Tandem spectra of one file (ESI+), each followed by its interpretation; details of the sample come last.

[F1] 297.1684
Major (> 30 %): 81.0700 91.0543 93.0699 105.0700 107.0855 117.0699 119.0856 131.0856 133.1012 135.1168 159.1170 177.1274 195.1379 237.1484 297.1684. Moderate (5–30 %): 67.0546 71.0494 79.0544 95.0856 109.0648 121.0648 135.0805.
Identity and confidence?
Level 4: C16H25O5+. RT 4.7 min.
Fragment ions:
67.0546: C5H7+
71.0494: C4H7O+
79.0544: C6H7+
81.0700: C6H9+
91.0543: C7H7+
93.0699: C7H9+
95.0856: C7H11+
105.0700: C8H9+
107.0855: C8H11+
109.0648: C7H9O+
117.0699: C9H9+
119.0856: C9H11+
121.0648: C8H9O+
131.0856: C10H11+
135.0805: C9H11O+
135.1168: C10H15+
159.1170: C12H15+
177.1274: C12H17O+
195.1379: C12H19O2+
237.1484: C14H21O3+ (C2H4O2 lost)
297.1684: precursor

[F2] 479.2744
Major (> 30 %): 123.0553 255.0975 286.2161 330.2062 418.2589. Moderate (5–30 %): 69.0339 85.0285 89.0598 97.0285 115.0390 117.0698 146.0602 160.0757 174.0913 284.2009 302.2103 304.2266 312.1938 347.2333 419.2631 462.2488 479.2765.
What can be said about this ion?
The ion is C25H39N2O7+. RT 4.7 min.
Fragment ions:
69.0339: C4H5O+
85.0285: C4H5O2+
97.0285: C5H5O2+
115.0390: C5H7O3+
117.0698: C9H9+
123.0553: C6H7N2O+
146.0602: C9H8NO+
160.0757: C10H10NO+
174.0913: C11H12NO+
255.0975: C11H15N2O5+
284.2009: C19H26NO+
286.2161: C19H28NO+
302.2103: C19H28NO2+
304.2266: C19H30NO2+
330.2062: C20H28NO3+
347.2333: C20H31N2O3+
418.2589: C24H36NO5+ (CH3NO2 lost)
462.2488: C25H36NO7+ (NH3 lost)
479.2765: precursor

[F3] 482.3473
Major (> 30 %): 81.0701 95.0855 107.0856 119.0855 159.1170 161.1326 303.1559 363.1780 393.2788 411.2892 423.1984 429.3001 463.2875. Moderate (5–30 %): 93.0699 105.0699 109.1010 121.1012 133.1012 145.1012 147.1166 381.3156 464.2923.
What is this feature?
C27H48NO6+; most likely C27H44O6 as [M+NH4]+. No structure assigned. RT 5.0 min.
Fragment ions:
81.0701: C6H9+
93.0699: C7H9+
95.0855: C7H11+
105.0699: C8H9+
107.0856: C8H11+
109.1010: C8H13+
119.0855: C9H11+
121.1012: C9H13+
145.1012: C11H13+
147.1166: C11H15+
159.1170: C12H15+
161.1326: C12H17+
393.2788: C27H37O2+ (H11NO4 lost)
411.2892: C27H39O3+ (H9NO3 lost)
429.3001: C27H41O4+ (2 H2O + NH3 lost)

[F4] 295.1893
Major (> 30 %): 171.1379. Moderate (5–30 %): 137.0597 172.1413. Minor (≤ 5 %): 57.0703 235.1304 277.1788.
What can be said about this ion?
C17H27O4+; most likely C17H26O4 as [M+H]+. No structure assigned. RT 5.0 min.
Fragment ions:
57.0703: C4H9+
137.0597: C8H9O2+
171.1379: C10H19O2+

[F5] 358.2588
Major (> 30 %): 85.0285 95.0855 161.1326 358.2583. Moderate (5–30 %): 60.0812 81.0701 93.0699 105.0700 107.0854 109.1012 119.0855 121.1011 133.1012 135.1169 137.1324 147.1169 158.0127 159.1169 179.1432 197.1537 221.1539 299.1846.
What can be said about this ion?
Lipid: CAR 12:1;O (C19H35NO5, [M+H]+). RT 5.1 min.
Fragment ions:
60.0812: C3H10N+
81.0701: C6H9+
85.0285: C4H5O2+
93.0699: C7H9+
95.0855: C7H11+
105.0700: C8H9+
107.0854: C8H11+
109.1012: C8H13+
119.0855: C9H11+
121.1011: C9H13+
135.1169: C10H15+
137.1324: C10H17+
147.1169: C11H15+
159.1169: C12H15+
161.1326: C12H17+
179.1432: C12H19O+
197.1537: C12H21O2+
299.1846: C16H27O5+ (C3H9N lost)
358.2583: precursor

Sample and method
Organism: Homo sapiens
Mass spectrometer: Q Exactive
Study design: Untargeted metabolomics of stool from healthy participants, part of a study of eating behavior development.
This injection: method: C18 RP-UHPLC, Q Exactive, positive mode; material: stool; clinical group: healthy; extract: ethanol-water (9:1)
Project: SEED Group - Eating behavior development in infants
Tags: Metabolomics
Accession: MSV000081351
